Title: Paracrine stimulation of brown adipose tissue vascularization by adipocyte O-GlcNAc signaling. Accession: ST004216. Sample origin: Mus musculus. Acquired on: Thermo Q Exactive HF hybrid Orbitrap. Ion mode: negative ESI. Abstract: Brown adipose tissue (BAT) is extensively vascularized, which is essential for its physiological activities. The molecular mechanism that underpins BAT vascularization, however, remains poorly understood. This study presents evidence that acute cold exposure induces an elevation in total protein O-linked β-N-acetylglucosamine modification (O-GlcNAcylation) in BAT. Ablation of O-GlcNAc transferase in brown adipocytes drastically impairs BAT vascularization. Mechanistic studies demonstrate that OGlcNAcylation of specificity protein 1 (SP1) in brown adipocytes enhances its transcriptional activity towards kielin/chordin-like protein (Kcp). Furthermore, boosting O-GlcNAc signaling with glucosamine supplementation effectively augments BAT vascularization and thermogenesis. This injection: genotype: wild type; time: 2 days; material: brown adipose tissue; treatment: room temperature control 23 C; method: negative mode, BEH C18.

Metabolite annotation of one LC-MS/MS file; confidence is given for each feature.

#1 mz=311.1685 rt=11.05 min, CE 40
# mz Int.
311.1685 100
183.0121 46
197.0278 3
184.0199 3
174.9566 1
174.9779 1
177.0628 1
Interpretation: Ion C17H27O3S-, likely [M-H]- of C17H28O3S; structure open. Likely class: Benzene and substituted derivatives.
Annotated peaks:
  183.0121 C8H7O3S-
  197.0278 C9H9O3S-
  311.1685 precursor
Possible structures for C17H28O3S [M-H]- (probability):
  0.13 4-undecan-3-ylbenzenesulfonic acid, CCCCCCCCC(CC)c1ccc(S(=O)(=O)O)cc1
  0.11 4-undecan-6-ylbenzenesulfonic acid, CCCCCC(CCCCC)c1ccc(S(=O)(=O)O)cc1
  0.07 C11-LAS, CCCCCCC(CCCC)c1ccc(S(=O)(=O)O)cc1
  0.07 4-undecan-2-ylbenzenesulfonic acid, CCCCCCCCCC(C)c1ccc(S(=O)(=O)O)cc1
  0.62 other

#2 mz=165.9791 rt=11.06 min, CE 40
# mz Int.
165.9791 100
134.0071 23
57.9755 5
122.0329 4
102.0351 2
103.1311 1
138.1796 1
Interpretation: 2-Mercaptobenzothiazole, Sc1nc2ccccc2s1; C7H5NS2, [M-H]-. No standard was run. Likely class: Benzothiazoles.
Annotated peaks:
  57.9755 CNS-
  102.0351 C7H4N-
  134.0071 C7H4NS-
  165.9791 precursor
Possible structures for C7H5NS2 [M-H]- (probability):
  0.93 2-Mercaptobenzothiazole, Sc1nc2ccccc2s1
  0.07 other

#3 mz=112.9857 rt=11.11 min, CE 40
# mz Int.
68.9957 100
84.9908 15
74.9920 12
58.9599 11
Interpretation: Ion formula C2F3O2-; adduct and structure open.
Annotated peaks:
  68.9957 CF3-
  84.9908 CF3O-

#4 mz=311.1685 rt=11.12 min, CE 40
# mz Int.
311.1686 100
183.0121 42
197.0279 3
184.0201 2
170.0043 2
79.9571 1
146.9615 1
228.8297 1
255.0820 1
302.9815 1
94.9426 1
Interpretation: Ion C17H27O3S-, likely [M-H]- of C17H28O3S; structure open. Likely class: Benzene and substituted derivatives.
Annotated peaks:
  183.0121 C8H7O3S-
  197.0279 C9H9O3S-
  311.1686 precursor
Possible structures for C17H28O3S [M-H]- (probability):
  0.13 4-undecan-3-ylbenzenesulfonic acid, CCCCCCCCC(CC)c1ccc(S(=O)(=O)O)cc1
  0.11 4-undecan-6-ylbenzenesulfonic acid, CCCCCC(CCCCC)c1ccc(S(=O)(=O)O)cc1
  0.07 C11-LAS, CCCCCCC(CCCC)c1ccc(S(=O)(=O)O)cc1
  0.07 4-undecan-2-ylbenzenesulfonic acid, CCCCCCCCCC(C)c1ccc(S(=O)(=O)O)cc1
  0.62 other

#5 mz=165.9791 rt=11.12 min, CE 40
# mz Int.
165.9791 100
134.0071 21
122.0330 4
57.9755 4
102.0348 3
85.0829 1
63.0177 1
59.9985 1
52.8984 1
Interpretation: 2-Mercaptobenzothiazole, Sc1nc2ccccc2s1; C7H5NS2, [M-H]-. No standard was run. Likely class: Benzothiazoles.
Annotated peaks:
  57.9755 CNS-
  102.0348 C7H4N-
  134.0071 C7H4NS-
  165.9791 precursor
Possible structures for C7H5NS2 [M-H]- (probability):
  0.93 2-Mercaptobenzothiazole, Sc1nc2ccccc2s1
  0.07 other

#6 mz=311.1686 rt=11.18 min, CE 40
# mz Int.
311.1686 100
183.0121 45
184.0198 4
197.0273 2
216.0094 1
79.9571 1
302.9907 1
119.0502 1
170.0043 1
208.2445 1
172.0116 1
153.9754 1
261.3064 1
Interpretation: Ion C17H27O3S-, likely [M-H]- of C17H28O3S; structure open. Likely class: Benzene and substituted derivatives.
Annotated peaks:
  183.0121 C8H7O3S-
  197.0273 C9H9O3S-
  311.1686 precursor
Possible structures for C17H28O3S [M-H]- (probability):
  0.13 4-undecan-3-ylbenzenesulfonic acid, CCCCCCCCC(CC)c1ccc(S(=O)(=O)O)cc1
  0.11 4-undecan-6-ylbenzenesulfonic acid, CCCCCC(CCCCC)c1ccc(S(=O)(=O)O)cc1
  0.07 C11-LAS, CCCCCCC(CCCC)c1ccc(S(=O)(=O)O)cc1
  0.07 4-undecan-2-ylbenzenesulfonic acid, CCCCCCCCCC(C)c1ccc(S(=O)(=O)O)cc1
  0.62 other

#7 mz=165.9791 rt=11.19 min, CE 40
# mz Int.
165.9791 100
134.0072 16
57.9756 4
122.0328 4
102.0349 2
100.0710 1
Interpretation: 2-Mercaptobenzothiazole, Sc1nc2ccccc2s1; C7H5NS2, [M-H]-. No standard was run. Likely class: Benzothiazoles.
Annotated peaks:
  57.9756 CNS-
  102.0349 C7H4N-
  134.0072 C7H4NS-
  165.9791 precursor
Possible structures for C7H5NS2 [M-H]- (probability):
  0.93 2-Mercaptobenzothiazole, Sc1nc2ccccc2s1
  0.07 other

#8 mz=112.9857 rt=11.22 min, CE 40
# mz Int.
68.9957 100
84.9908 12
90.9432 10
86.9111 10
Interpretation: Ion formula C2F3O2-; adduct and structure open. Likely class: Carboxylic acids and derivatives.
Annotated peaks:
  68.9957 CF3-
  84.9908 CF3O-

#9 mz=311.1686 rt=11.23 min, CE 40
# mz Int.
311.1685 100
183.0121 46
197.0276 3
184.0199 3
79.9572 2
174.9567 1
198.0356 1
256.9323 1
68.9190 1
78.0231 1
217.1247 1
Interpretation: Ion C17H27O3S-, likely [M-H]- of C17H28O3S; structure open. Likely class: Benzene and substituted derivatives.
Annotated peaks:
  183.0121 C8H7O3S-
  197.0276 C9H9O3S-
  311.1685 precursor
Possible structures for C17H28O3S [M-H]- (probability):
  0.13 4-undecan-3-ylbenzenesulfonic acid, CCCCCCCCC(CC)c1ccc(S(=O)(=O)O)cc1
  0.11 4-undecan-6-ylbenzenesulfonic acid, CCCCCC(CCCCC)c1ccc(S(=O)(=O)O)cc1
  0.07 C11-LAS, CCCCCCC(CCCC)c1ccc(S(=O)(=O)O)cc1
  0.07 4-undecan-2-ylbenzenesulfonic acid, CCCCCCCCCC(C)c1ccc(S(=O)(=O)O)cc1
  0.62 other

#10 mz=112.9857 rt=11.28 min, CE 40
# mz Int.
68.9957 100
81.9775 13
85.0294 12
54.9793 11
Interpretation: Ion formula C2F3O2-; adduct and structure open. Likely class: Carboxylic acids and derivatives.
Annotated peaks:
  68.9957 CF3-

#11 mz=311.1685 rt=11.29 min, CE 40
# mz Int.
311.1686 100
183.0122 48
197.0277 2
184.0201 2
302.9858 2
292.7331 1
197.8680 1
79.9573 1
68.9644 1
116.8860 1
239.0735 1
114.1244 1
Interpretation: Ion C17H27O3S-, likely [M-H]- of C17H28O3S; structure open. Likely class: Benzene and substituted derivatives.
Annotated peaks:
  183.0122 C8H7O3S-
  197.0277 C9H9O3S-
  311.1686 precursor
Possible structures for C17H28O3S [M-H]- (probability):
  0.13 4-undecan-3-ylbenzenesulfonic acid, CCCCCCCCC(CC)c1ccc(S(=O)(=O)O)cc1
  0.11 4-undecan-6-ylbenzenesulfonic acid, CCCCCC(CCCCC)c1ccc(S(=O)(=O)O)cc1
  0.07 C11-LAS, CCCCCCC(CCCC)c1ccc(S(=O)(=O)O)cc1
  0.07 4-undecan-2-ylbenzenesulfonic acid, CCCCCCCCCC(C)c1ccc(S(=O)(=O)O)cc1
  0.62 other

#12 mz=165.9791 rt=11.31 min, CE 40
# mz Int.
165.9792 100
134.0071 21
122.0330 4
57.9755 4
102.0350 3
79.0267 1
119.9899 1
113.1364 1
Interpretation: 2-Mercaptobenzothiazole, Sc1nc2ccccc2s1; C7H5NS2, [M-H]-. No standard was run. Likely class: Benzothiazoles.
Annotated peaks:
  57.9755 CNS-
  102.0350 C7H4N-
  134.0071 C7H4NS-
  165.9792 precursor
Possible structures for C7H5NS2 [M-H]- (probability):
  0.93 2-Mercaptobenzothiazole, Sc1nc2ccccc2s1
  0.07 other

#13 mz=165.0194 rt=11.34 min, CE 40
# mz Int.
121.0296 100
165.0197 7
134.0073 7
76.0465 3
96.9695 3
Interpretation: Ion C8H5O4-, likely [M-H]- of C8H6O4; structure open.
Annotated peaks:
  121.0296 C7H5O2-
  165.0197 precursor
Possible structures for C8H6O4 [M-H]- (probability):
  0.34 Terephthalic acid, O=C(O)c1ccc(C(=O)O)cc1
  0.66 other

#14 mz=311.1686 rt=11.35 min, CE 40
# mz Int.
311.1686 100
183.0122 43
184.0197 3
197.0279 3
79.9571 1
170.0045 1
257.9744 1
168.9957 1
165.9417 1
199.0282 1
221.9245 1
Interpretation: Ion C17H27O3S-, likely [M-H]- of C17H28O3S; structure open. Likely class: Benzene and substituted derivatives.
Annotated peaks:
  183.0122 C8H7O3S-
  197.0279 C9H9O3S-
  311.1686 precursor
Possible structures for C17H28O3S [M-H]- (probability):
  0.13 4-undecan-3-ylbenzenesulfonic acid, CCCCCCCCC(CC)c1ccc(S(=O)(=O)O)cc1
  0.11 4-undecan-6-ylbenzenesulfonic acid, CCCCCC(CCCCC)c1ccc(S(=O)(=O)O)cc1
  0.07 C11-LAS, CCCCCCC(CCCC)c1ccc(S(=O)(=O)O)cc1
  0.07 4-undecan-2-ylbenzenesulfonic acid, CCCCCCCCCC(C)c1ccc(S(=O)(=O)O)cc1
  0.62 other

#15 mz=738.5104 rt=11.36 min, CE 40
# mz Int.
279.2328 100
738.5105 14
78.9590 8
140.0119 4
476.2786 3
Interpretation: [M-H]- of PE 18:2_18:2, C41H74NO8P (rule-based lipid annotation). Double-bond positions are not determined.
Annotated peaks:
  78.9590 O3P-
  279.2328 C18H31O2-
  738.5105 precursor

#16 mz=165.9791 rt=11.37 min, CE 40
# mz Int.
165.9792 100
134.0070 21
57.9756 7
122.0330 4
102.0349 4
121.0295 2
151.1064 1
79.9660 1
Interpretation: 2-Mercaptobenzothiazole, Sc1nc2ccccc2s1; C7H5NS2, [M-H]-. No standard was run. Likely class: Benzothiazoles.
Annotated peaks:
  57.9756 CNS-
  102.0349 C7H4N-
  134.0070 C7H4NS-
  165.9792 precursor
Possible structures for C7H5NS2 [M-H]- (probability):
  0.93 2-Mercaptobenzothiazole, Sc1nc2ccccc2s1
  0.07 other

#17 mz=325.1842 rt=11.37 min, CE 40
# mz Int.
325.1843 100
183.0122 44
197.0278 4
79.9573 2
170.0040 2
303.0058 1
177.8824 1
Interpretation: Ion C18H29O3S-, likely [M-H]- of C18H30O3S; structure open. Likely class: Benzene and substituted derivatives.
Annotated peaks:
  183.0122 C8H7O3S-
  197.0278 C9H9O3S-
  325.1843 precursor
Possible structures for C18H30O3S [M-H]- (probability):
  0.15 4-dodecan-3-ylbenzenesulfonic acid, CCCCCCCCCC(CC)c1ccc(S(=O)(=O)O)cc1
  0.12 4-dodecan-6-ylbenzenesulfonic acid, CCCCCCC(CCCCC)c1ccc(S(=O)(=O)O)cc1
  0.06 4-dodecan-2-ylbenzenesulfonic acid, CCCCCCCCCCC(C)c1ccc(S(=O)(=O)O)cc1
  0.05 Dodecylbenzenesulfonic acid, CCCCCCCCCCCCc1ccc(S(=O)(=O)O)cc1
  0.62 other

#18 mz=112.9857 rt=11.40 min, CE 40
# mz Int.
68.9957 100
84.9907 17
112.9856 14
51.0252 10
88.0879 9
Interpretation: Ion formula C2F3O2-; adduct and structure open.
Annotated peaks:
  68.9957 CF3-
  84.9907 CF3O-
  112.9856 precursor

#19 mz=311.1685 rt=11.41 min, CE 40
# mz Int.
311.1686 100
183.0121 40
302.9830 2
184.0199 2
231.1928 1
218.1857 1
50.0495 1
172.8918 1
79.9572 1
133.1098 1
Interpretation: Ion C17H27O3S-, likely [M-H]- of C17H28O3S; structure open. Likely class: Benzene and substituted derivatives.
Annotated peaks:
  183.0121 C8H7O3S-
  311.1686 precursor
Possible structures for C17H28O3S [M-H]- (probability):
  0.13 4-undecan-3-ylbenzenesulfonic acid, CCCCCCCCC(CC)c1ccc(S(=O)(=O)O)cc1
  0.11 4-undecan-6-ylbenzenesulfonic acid, CCCCCC(CCCCC)c1ccc(S(=O)(=O)O)cc1
  0.07 C11-LAS, CCCCCCC(CCCC)c1ccc(S(=O)(=O)O)cc1
  0.07 4-undecan-2-ylbenzenesulfonic acid, CCCCCCCCCC(C)c1ccc(S(=O)(=O)O)cc1
  0.62 other

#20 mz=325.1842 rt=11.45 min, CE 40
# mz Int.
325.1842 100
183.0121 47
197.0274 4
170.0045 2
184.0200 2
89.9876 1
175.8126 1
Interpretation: Ion C18H29O3S-, likely [M-H]- of C18H30O3S; structure open.
Annotated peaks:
  183.0121 C8H7O3S-
  197.0274 C9H9O3S-
  325.1842 precursor
Possible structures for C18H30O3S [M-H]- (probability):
  0.15 4-dodecan-3-ylbenzenesulfonic acid, CCCCCCCCCC(CC)c1ccc(S(=O)(=O)O)cc1
  0.12 4-dodecan-6-ylbenzenesulfonic acid, CCCCCCC(CCCCC)c1ccc(S(=O)(=O)O)cc1
  0.06 4-dodecan-2-ylbenzenesulfonic acid, CCCCCCCCCCC(C)c1ccc(S(=O)(=O)O)cc1
  0.05 Dodecylbenzenesulfonic acid, CCCCCCCCCCCCc1ccc(S(=O)(=O)O)cc1
  0.62 other

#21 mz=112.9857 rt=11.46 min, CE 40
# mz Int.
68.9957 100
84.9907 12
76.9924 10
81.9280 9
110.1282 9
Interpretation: Ion formula C2F3O2-; adduct and structure open. Likely class: Carboxylic acids and derivatives.
Annotated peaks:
  68.9957 CF3-
  84.9907 CF3O-

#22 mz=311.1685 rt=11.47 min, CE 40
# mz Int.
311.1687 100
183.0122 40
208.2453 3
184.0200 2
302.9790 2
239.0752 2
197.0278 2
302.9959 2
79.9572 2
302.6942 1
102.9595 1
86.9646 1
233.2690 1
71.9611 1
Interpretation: Ion C17H27O3S-, likely [M-H]- of C17H28O3S; structure open. Likely class: Benzene and substituted derivatives.
Annotated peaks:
  183.0122 C8H7O3S-
  197.0278 C9H9O3S-
  239.0752 C12H15O3S-
  311.1687 precursor
Possible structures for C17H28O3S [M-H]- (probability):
  0.13 4-undecan-3-ylbenzenesulfonic acid, CCCCCCCCC(CC)c1ccc(S(=O)(=O)O)cc1
  0.11 4-undecan-6-ylbenzenesulfonic acid, CCCCCC(CCCCC)c1ccc(S(=O)(=O)O)cc1
  0.07 C11-LAS, CCCCCCC(CCCC)c1ccc(S(=O)(=O)O)cc1
  0.07 4-undecan-2-ylbenzenesulfonic acid, CCCCCCCCCC(C)c1ccc(S(=O)(=O)O)cc1
  0.62 other

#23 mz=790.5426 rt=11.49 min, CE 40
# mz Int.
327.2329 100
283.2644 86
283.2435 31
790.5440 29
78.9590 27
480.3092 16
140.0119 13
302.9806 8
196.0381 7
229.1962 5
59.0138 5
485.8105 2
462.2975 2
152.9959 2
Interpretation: Level 3: PE 18:0_22:6 | C45H78NO8P | [M-H]-. Chain lengths come from the fragments; sn-positions and double-bond positions are open.
Annotated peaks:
  59.0138 C2H3O2-
  78.9590 O3P-
  140.0119 C2H7NO4P-
  196.0381 C5H11NO5P-
  229.1962 C17H25-
  283.2435 C21H31-
  283.2644 C18H35O2-
  790.5440 precursor

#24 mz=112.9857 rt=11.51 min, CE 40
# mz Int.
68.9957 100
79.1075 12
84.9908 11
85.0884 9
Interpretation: Ion formula C2F3O2-; adduct and structure open.
Annotated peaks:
  68.9957 CF3-
  84.9908 CF3O-

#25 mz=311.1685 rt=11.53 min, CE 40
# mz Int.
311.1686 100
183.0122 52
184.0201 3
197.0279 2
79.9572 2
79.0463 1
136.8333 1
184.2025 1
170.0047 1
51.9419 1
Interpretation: Ion C17H27O3S-, likely [M-H]- of C17H28O3S; structure open. Likely class: Benzene and substituted derivatives.
Annotated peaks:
  183.0122 C8H7O3S-
  197.0279 C9H9O3S-
  311.1686 precursor
Possible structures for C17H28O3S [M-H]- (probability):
  0.13 4-undecan-3-ylbenzenesulfonic acid, CCCCCCCCC(CC)c1ccc(S(=O)(=O)O)cc1
  0.11 4-undecan-6-ylbenzenesulfonic acid, CCCCCC(CCCCC)c1ccc(S(=O)(=O)O)cc1
  0.07 C11-LAS, CCCCCCC(CCCC)c1ccc(S(=O)(=O)O)cc1
  0.07 4-undecan-2-ylbenzenesulfonic acid, CCCCCCCCCC(C)c1ccc(S(=O)(=O)O)cc1
  0.62 other

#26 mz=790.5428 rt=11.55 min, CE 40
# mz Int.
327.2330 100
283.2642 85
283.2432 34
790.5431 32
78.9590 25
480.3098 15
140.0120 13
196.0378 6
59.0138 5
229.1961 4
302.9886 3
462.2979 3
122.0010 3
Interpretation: Fragments are those of a phosphatidylethanolamine. Mass fits PE 18:0_22:6, C45H78NO8P, as [M-H]-. Chain lengths come from the fragments; sn-positions and double-bond positions are open.
Annotated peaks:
  59.0138 C2H3O2-
  78.9590 O3P-
  140.0120 C2H7NO4P-
  196.0378 C5H11NO5P-
  283.2432 C21H31-
  283.2642 C18H35O2-
  327.2330 C22H31O2-
  790.5431 precursor

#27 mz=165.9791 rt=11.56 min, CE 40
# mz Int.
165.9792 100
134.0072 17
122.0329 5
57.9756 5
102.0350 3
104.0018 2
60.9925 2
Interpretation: 2-Mercaptobenzothiazole, Sc1nc2ccccc2s1; C7H5NS2, [M-H]-. No standard was run.
Annotated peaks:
  57.9756 CNS-
  102.0350 C7H4N-
  134.0072 C7H4NS-
  165.9792 precursor
Possible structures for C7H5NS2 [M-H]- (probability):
  0.93 2-Mercaptobenzothiazole, Sc1nc2ccccc2s1
  0.07 other

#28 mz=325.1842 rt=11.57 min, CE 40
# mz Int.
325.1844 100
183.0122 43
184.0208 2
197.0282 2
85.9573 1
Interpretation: Ion C18H29O3S-, likely [M-H]- of C18H30O3S; structure open.
Annotated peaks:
  183.0122 C8H7O3S-
  197.0282 C9H9O3S-
  325.1844 precursor
Possible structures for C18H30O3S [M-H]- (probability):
  0.15 4-dodecan-3-ylbenzenesulfonic acid, CCCCCCCCCC(CC)c1ccc(S(=O)(=O)O)cc1
  0.12 4-dodecan-6-ylbenzenesulfonic acid, CCCCCCC(CCCCC)c1ccc(S(=O)(=O)O)cc1
  0.06 4-dodecan-2-ylbenzenesulfonic acid, CCCCCCCCCCC(C)c1ccc(S(=O)(=O)O)cc1
  0.05 Dodecylbenzenesulfonic acid, CCCCCCCCCCCCc1ccc(S(=O)(=O)O)cc1
  0.62 other

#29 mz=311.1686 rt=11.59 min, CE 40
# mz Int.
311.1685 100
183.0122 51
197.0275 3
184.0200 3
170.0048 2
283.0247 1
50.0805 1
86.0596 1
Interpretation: Ion C17H27O3S-, likely [M-H]- of C17H28O3S; structure open.
Annotated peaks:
  183.0122 C8H7O3S-
  197.0275 C9H9O3S-
  311.1685 precursor
Possible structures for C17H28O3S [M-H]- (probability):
  0.13 4-undecan-3-ylbenzenesulfonic acid, CCCCCCCCC(CC)c1ccc(S(=O)(=O)O)cc1
  0.11 4-undecan-6-ylbenzenesulfonic acid, CCCCCC(CCCCC)c1ccc(S(=O)(=O)O)cc1
  0.07 C11-LAS, CCCCCCC(CCCC)c1ccc(S(=O)(=O)O)cc1
  0.07 4-undecan-2-ylbenzenesulfonic acid, CCCCCCCCCC(C)c1ccc(S(=O)(=O)O)cc1
  0.62 other
